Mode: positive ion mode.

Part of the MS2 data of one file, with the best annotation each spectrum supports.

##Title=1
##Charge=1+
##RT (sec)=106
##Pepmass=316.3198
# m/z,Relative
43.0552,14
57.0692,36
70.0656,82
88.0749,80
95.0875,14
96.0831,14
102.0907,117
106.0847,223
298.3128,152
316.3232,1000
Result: Composition C19H42NO2+; not identified further.
Peak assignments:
- 43.0552 C3H7+
- 57.0692 C4H9+
- 298.3128 C19H40NO+
- 316.3232 C19H42NO2+ precursor

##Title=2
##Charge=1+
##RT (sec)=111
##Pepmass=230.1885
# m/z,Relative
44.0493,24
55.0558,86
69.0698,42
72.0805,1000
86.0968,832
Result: Ion C11H24N3O2+, likely [M+H]+ of C11H23N3O2; structure open. Likely class: Carboxylic acids and derivatives.
Peak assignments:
- 55.0558 C4H7+
- 69.0698 C5H9+
- 72.0805 C4H10N+
- 86.0968 C5H12N+

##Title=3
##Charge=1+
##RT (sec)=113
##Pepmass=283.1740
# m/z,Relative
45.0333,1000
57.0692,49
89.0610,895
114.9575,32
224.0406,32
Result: Hexaethylene glycol, OCCOCCOCCOCCOCCOCCO; C12H26O7, [M+H]+. No standard was run. Likely class: Organooxygen compounds.
Candidates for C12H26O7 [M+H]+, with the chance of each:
- 94% Hexaethylene glycol, OCCOCCOCCOCCOCCOCCO
- 6% none of these
Peak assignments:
- 45.0333 C2H5O+
- 57.0692 C4H9+
- 89.0610 C4H9O2+ (piece *CCOCCO)

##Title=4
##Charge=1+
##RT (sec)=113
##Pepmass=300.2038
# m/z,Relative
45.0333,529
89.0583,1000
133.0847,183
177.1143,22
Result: Hexaethylene glycol, OCCOCCOCCOCCOCCOCCO; C12H26O7, [M+NH4]+. No standard was run.
Candidates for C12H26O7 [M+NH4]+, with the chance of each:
- 91% Hexaethylene glycol, OCCOCCOCCOCCOCCOCCO
- 9% none of these
Peak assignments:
- 45.0333 C2H5O+
- 89.0583 C4H9O2+ (piece *CCOCCO)
- 133.0847 C6H13O3+ (piece *CCOCCOCCO)

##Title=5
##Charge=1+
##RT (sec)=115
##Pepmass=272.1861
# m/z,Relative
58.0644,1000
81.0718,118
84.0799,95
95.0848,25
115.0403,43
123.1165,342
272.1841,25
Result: Ion C14H26NO4+, likely [M+H]+ of C14H25NO4; structure open. Likely class: Fatty Acyls.
Candidates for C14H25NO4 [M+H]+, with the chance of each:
- 25% COC(=O)CCC(=O)OC1CC(C)(C)NC(C)(C)C1
- 23% CC1(C)CC(OC(=O)CCCC(=O)O)CC(C)(C)N1
- 4% CC(CC(=O)OC1CC(C)(C)NC(C)(C)C1)C(=O)O
- 48% none of these
Peak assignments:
- 58.0644 C3H8N+
- 84.0799 C5H10N+
- 115.0403 C5H7O3+
- 123.1165 C9H15+
- 272.1841 C14H26NO4+ precursor

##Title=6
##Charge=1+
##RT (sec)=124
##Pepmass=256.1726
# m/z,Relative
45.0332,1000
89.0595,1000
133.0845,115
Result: Ion C10H26NO6+, likely [M+NH4]+ of C10H22O6; structure open. Likely class: Organooxygen compounds.
Candidates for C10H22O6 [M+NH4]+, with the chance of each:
- 16% pentaethylene glycol, OCCOCCOCCOCCOCCO
- 84% none of these
Peak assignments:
- 45.0332 C2H5O+
- 89.0595 C4H9O2+
- 133.0845 C6H13O3+

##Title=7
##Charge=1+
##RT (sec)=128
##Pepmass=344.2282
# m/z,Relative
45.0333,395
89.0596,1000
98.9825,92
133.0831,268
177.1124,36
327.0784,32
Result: heptaethylene glycol, OCCOCCOCCOCCOCCOCCOCCO; C14H30O8, [M+NH4]+. No standard was run. Likely class: Organooxygen compounds.
Candidates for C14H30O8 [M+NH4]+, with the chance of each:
- 95% heptaethylene glycol, OCCOCCOCCOCCOCCOCCOCCO
- 5% none of these
Peak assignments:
- 45.0333 C2H5O+
- 89.0596 C4H9O2+ (piece *CCOCCO)

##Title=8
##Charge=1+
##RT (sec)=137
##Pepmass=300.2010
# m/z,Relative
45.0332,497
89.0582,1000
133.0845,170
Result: Hexaethylene glycol, OCCOCCOCCOCCOCCOCCO; C12H26O7, [M+NH4]+. No standard was run.
Candidates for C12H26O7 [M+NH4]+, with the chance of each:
- 91% Hexaethylene glycol, OCCOCCOCCOCCOCCOCCO
- 9% none of these
Peak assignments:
- 45.0332 C2H5O+
- 89.0582 C4H9O2+ (piece *CCOCCO)
- 133.0845 C6H13O3+ (piece *CCOCCOCCO)

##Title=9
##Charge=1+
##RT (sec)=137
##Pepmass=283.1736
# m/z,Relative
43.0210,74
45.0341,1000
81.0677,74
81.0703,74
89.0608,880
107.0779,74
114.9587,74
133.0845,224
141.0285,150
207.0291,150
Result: Hexaethylene glycol, OCCOCCOCCOCCOCCOCCO; C12H26O7, [M+H]+. No standard was run. Likely class: Organooxygen compounds.
Candidates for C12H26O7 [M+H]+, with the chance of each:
- 91% Hexaethylene glycol, OCCOCCOCCOCCOCCOCCO
- 9% none of these
Peak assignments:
- 45.0341 C2H5O+
- 81.0703 C6H9+
- 89.0608 C4H9O2+ (piece *CCOCCO)
- 133.0845 C6H13O3+ (piece *CCOCCOCCO)

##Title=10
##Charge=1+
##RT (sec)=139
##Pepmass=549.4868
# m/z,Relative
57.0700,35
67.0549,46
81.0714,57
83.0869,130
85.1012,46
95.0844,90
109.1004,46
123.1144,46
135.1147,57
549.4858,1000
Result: Ion C35H65O4+, likely [M+H-H2O]+ of C35H66O5; structure open. Likely class: Glycerolipids.
Peak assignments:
- 57.0700 C4H9+
- 67.0549 C5H7+
- 81.0714 C6H9+
- 83.0869 C6H11+
- 85.1012 C6H13+
- 95.0844 C7H11+
- 109.1004 C8H13+
- 549.4858 C35H65O4+ precursor

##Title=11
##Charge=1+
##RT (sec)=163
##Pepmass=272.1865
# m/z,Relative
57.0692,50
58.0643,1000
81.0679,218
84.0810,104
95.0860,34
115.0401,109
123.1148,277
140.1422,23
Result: Ion C14H26NO4+, likely [M+H]+ of C14H25NO4; structure open. Likely class: Fatty Acyls.
Candidates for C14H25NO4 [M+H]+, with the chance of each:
- 25% COC(=O)CCC(=O)OC1CC(C)(C)NC(C)(C)C1
- 23% CC1(C)CC(OC(=O)CCCC(=O)O)CC(C)(C)N1
- 4% CC(CC(=O)OC1CC(C)(C)NC(C)(C)C1)C(=O)O
- 48% none of these
Peak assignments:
- 57.0692 C4H9+
- 58.0643 C3H8N+
- 81.0679 C6H9+
- 84.0810 C5H10N+
- 115.0401 C5H7O3+
- 123.1148 C9H15+

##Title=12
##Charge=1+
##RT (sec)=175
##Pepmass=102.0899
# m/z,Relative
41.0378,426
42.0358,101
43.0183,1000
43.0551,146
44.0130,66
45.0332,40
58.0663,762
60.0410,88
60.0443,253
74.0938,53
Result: Composition C5H12NO+; not identified further.
Peak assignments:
- 41.0378 C3H5+
- 43.0183 C2H3O+
- 43.0551 C3H7+
- 44.0130 CH2NO+
- 58.0663 C3H8N+
- 60.0443 C2H6NO+

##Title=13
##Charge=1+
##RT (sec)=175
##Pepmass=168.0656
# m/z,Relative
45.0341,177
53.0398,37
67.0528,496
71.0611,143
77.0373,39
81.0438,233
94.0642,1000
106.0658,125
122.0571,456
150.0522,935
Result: Ion C8H10NO3+, likely [M+H]+ of C8H9NO3; structure open. Likely class: Pyridines and derivatives.
Candidates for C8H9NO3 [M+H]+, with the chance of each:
- 28% Pyridoxal, Cc1ncc(CO)c(C=O)c1O
- 9% 3-hydroxy-5-(hydroxymethyl)-4-methylpyridine-2-carbaldehyde, Cc1c(CO)cnc(C=O)c1O
- 4% 4,6-dimethyl-2-oxo-1H-pyridine-3-carboxylic acid, Cc1cc(C)c(C(=O)O)c(=O)[nH]1
- 59% none of these
Peak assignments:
- 45.0341 C2H5O+
- 67.0528 C5H7+
- 94.0642 C6H8N+
- 106.0658 C7H8N+

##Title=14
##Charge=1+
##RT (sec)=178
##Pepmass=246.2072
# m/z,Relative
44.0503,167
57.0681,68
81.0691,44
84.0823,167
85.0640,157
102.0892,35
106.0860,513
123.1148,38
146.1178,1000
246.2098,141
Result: Ion C13H28NO3+, likely [M+H]+ of C13H27NO3; structure open.
Candidates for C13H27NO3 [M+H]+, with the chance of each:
- 17% CC1(C)CC(O)CC(C)(C)N1CCOCCO (in silico)
- 9% CC(C)(O)CON1C(C)(C)CC(O)CC1(C)C
- 74% none of these
Peak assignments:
- 44.0503 C2H6N+
- 57.0681 C4H9+
- 81.0691 C6H9+
- 84.0823 C5H10N+
- 85.0640 C5H9O+
- 106.0860 C4H12NO2+
- 146.1178 C7H16NO2+

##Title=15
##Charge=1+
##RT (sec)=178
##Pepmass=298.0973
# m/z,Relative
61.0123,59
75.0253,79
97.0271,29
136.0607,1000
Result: 5'-methylthioadenosine, CSCC1OC(n2cnc3c(N)ncnc32)C(O)C1O; C11H15N5O3S, [M+H]+. No standard was run. Likely class: 5'-deoxyribonucleosides.
Candidates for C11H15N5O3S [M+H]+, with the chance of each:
- 96% 5'-methylthioadenosine, CSCC1OC(n2cnc3c(N)ncnc32)C(O)C1O
- 4% none of these
Peak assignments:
- 61.0123 C2H5S+
- 75.0253 C3H7S+
- 136.0607 C5H6N5+ protonated adenine

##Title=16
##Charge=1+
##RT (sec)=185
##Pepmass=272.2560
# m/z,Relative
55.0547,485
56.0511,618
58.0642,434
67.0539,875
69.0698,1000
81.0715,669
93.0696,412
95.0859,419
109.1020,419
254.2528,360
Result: Composition C16H34NO2+; not identified further.
Peak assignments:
- 55.0547 C4H7+
- 56.0511 C3H6N+
- 58.0642 C3H8N+
- 67.0539 C5H7+
- 69.0698 C5H9+
- 81.0715 C6H9+
- 93.0696 C7H9+
- 95.0859 C7H11+
- 109.1020 C8H13+

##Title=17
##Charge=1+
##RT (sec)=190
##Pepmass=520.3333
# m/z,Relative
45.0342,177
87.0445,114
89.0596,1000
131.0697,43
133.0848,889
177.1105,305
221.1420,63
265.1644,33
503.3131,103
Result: undecaethylene glycol, OCCOCCOCCOCCOCCOCCOCCOCCOCCOCCOCCO; C22H46O12, [M+NH4]+. No standard was run. Likely class: Organooxygen compounds.
Candidates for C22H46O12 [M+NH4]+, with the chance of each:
- 95% undecaethylene glycol, OCCOCCOCCOCCOCCOCCOCCOCCOCCOCCOCCO
- 5% none of these
Peak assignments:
- 45.0342 C2H5O+
- 87.0445 C4H7O2+
- 89.0596 C4H9O2+ (piece *CCOCCO)
- 131.0697 C6H11O3+
- 133.0848 C6H13O3+ (piece *CCOCCOCCO)
- 177.1105 C8H17O4+ (piece *CCOCCOCCOCCO)

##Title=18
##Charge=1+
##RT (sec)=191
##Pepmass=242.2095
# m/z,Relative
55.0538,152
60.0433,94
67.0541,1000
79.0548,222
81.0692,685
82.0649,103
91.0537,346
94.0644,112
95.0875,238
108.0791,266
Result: Composition C14H28NO2+; not identified further.
Peak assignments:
- 55.0538 C4H7+
- 60.0433 C2H6NO+
- 67.0541 C5H7+
- 79.0548 C6H7+
- 81.0692 C6H9+
- 82.0649 C5H8N+
- 91.0537 C7H7+
- 94.0644 C6H8N+
- 108.0791 C7H10N+

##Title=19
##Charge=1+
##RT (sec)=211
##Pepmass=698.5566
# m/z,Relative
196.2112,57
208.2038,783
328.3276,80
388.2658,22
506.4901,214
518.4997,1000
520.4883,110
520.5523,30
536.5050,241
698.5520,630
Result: [M+H]+ of HexCer 34:2;O2, C40H75NO8.
Peak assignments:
- 208.2038 C14H26N+
- 506.4901 C33H64NO2+
- 520.4883 C37H62N+
- 536.5050 C34H66NO3+
- 698.5520 C40H76NO8+ precursor

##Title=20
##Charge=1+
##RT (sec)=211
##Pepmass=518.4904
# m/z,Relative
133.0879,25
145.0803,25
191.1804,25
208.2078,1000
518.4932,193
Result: Composition C34H64NO2+; not identified further. May be an in-source fragment.
Peak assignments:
- 208.2078 C14H26N+
- 518.4932 C34H64NO2+ precursor

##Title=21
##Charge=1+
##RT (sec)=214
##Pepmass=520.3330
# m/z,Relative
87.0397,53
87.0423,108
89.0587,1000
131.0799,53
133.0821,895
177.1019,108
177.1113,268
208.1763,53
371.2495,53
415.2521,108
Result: undecaethylene glycol, OCCOCCOCCOCCOCCOCCOCCOCCOCCOCCOCCO; C22H46O12, [M+NH4]+. No standard was run. Likely class: Organooxygen compounds.
Candidates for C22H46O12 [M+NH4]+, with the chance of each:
- 92% undecaethylene glycol, OCCOCCOCCOCCOCCOCCOCCOCCOCCOCCOCCO
- 8% none of these
Peak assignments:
- 87.0423 C4H7O2+
- 89.0587 C4H9O2+ (piece *CCOCCO)
- 177.1113 C8H17O4+ (piece *CCOCCOCCOCCO)
- 415.2521 C18H39O10+ (piece *OCCOCCOCCOCCOCCOCCOCCOCCOCCO)

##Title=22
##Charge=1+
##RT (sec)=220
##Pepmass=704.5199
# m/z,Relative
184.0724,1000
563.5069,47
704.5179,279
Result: [M+H]+ of PC 30:1, C38H74NO8P.
Peak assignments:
- 184.0724 C5H15NO4P+
- 563.5069 C36H67O4+
- 704.5179 C38H75NO8P+ precursor

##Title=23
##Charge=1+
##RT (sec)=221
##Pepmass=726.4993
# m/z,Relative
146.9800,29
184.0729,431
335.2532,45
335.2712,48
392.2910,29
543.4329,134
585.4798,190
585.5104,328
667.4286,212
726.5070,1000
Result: Composition C38H74NNaO8P+; not identified further. Likely class: Glycerophospholipids. Another ion of the same compound would help confirm this.
Peak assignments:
- 667.4286 C35H65NaO8P+
- 726.5070 C38H74NNaO8P+ precursor

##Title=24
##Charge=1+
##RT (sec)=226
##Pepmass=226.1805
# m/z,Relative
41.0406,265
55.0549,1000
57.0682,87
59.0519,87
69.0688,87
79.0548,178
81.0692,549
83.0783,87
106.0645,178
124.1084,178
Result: Composition C13H24NO2+; not identified further.
Peak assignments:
- 55.0549 C4H7+
- 57.0682 C4H9+
- 69.0688 C5H9+
- 79.0548 C6H7+
- 81.0692 C6H9+
- 106.0645 C7H8N+

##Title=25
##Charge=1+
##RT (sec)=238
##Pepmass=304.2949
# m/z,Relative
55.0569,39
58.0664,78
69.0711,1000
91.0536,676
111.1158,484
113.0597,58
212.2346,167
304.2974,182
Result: [M]+ of C21H38N: Benzododecinium, CCCCCCCCCCCC[N+](C)(C)Cc1ccccc1, or an isomer much like it. Likely class: Benzene and substituted derivatives.
Candidates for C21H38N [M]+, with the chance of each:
- 90% Benzododecinium, CCCCCCCCCCCC[N+](C)(C)Cc1ccccc1
- 10% none of these
Peak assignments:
- 58.0664 C3H8N+
- 69.0711 C5H9+
- 91.0536 C7H7+
- 111.1158 C8H15+
- 212.2346 C14H30N+
- 304.2974 C21H38N+ precursor

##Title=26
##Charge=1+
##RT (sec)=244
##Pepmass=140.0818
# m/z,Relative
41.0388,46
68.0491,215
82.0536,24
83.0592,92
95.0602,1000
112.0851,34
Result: Composition C6H10N3O+; not identified further.
Candidates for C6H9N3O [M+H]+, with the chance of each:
- 34% N-[2-(1H-imidazol-5-yl)ethyl]formamide, O=CNCCc1cnc[nH]1
- 66% none of these
Peak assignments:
- 41.0388 C3H5+
- 68.0491 C4H6N+
- 83.0592 C4H7N2+
- 95.0602 C5H7N2+

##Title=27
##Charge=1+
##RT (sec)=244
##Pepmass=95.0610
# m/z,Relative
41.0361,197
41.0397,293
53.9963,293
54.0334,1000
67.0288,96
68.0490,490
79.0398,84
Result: Composition C5H7N2+; not identified further.
Peak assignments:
- 41.0397 C3H5+
- 54.0334 C3H4N+
- 67.0288 C3H3N2+
- 68.0490 C4H6N+

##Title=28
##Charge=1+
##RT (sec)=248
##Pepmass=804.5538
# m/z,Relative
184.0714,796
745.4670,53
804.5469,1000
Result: [M+H]+ of PC 38:7, C46H78NO8P.
Peak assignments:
- 184.0714 C5H15NO4P+
- 804.5469 C46H79NO8P+ precursor

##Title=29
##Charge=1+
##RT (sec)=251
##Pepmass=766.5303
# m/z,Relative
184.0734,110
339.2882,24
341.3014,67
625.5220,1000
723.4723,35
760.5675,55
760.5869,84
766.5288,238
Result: Composition C43H77NO8P+; not identified further. Likely class: Glycerophospholipids.
Peak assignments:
- 341.3014 C21H41O3+
- 625.5220 C41H69O4+
- 766.5288 C43H77NO8P+ precursor

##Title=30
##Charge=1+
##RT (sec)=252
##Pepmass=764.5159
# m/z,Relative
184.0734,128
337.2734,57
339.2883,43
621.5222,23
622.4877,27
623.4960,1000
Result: Composition C43H75NO8P+; not identified further. Likely class: Glycerophospholipids.
Peak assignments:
- 337.2734 C21H37O3+
- 339.2883 C21H39O3+

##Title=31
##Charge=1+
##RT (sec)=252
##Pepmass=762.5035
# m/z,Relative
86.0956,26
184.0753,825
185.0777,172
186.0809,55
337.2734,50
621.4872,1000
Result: Composition C43H73NO8P+; not identified further. Likely class: Glycerophospholipids.
Peak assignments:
- 184.0753 C12H10NO+
- 337.2734 C21H37O3+
- 621.4872 C41H65O4+

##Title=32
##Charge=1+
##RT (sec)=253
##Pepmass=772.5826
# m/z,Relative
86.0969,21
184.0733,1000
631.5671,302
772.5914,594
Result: Composition C43H83NO8P+; not identified further. Likely class: Glycerophospholipids.
Peak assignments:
- 631.5671 C41H75O4+
- 772.5914 C43H83NO8P+ precursor

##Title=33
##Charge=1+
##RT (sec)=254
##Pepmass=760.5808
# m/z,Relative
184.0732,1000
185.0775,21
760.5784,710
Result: Ion C42H83NO8P+, likely [M+H]+ of C42H82NO8P; structure open. Likely class: Glycerophospholipids.
Peak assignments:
- 184.0732 C5H15NO4P+
- 760.5784 C42H83NO8P+ precursor

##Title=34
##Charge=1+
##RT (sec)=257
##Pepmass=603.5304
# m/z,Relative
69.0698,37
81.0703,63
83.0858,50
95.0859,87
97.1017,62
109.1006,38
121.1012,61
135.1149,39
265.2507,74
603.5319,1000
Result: Ion C39H71O4+, likely [M+H-H2O]+ of C39H72O5; structure open. Likely class: Glycerolipids.
Peak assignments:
- 69.0698 C5H9+
- 81.0703 C6H9+
- 83.0858 C6H11+
- 95.0859 C7H11+
- 97.1017 C7H13+
- 109.1006 C8H13+
- 121.1012 C9H13+
- 135.1149 C10H15+
- 265.2507 C18H33O+
- 603.5319 C39H71O4+ precursor

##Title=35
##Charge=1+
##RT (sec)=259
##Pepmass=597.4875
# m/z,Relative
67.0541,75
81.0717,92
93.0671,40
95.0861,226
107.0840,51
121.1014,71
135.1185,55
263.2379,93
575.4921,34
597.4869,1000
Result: Composition C37H66NaO4+; not identified further. Another ion of the same compound would help confirm this.
Peak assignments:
- 67.0541 C5H7+
- 95.0861 C7H11+
- 121.1014 C9H13+
- 135.1185 C10H15+
- 263.2379 C18H31O+
- 597.4869 C37H66NaO4+ precursor

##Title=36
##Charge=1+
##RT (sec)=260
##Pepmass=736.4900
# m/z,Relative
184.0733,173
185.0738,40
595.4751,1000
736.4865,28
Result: Composition C41H71NO8P+; not identified further. Likely class: Glycerophospholipids.
Peak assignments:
- 595.4751 C39H63O4+
- 736.4865 C41H71NO8P+ precursor

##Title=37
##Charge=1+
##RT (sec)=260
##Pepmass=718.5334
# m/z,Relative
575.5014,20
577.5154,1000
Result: Composition C39H77NO8P+; not identified further. Likely class: Glycerophospholipids.
Peak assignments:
- 577.5154 C37H69O4+

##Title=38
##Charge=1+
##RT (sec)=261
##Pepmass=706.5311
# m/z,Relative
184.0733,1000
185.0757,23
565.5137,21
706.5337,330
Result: Ion C38H77NO8P+, likely [M+H]+ of C38H76NO8P; structure open. Likely class: Glycerophospholipids.
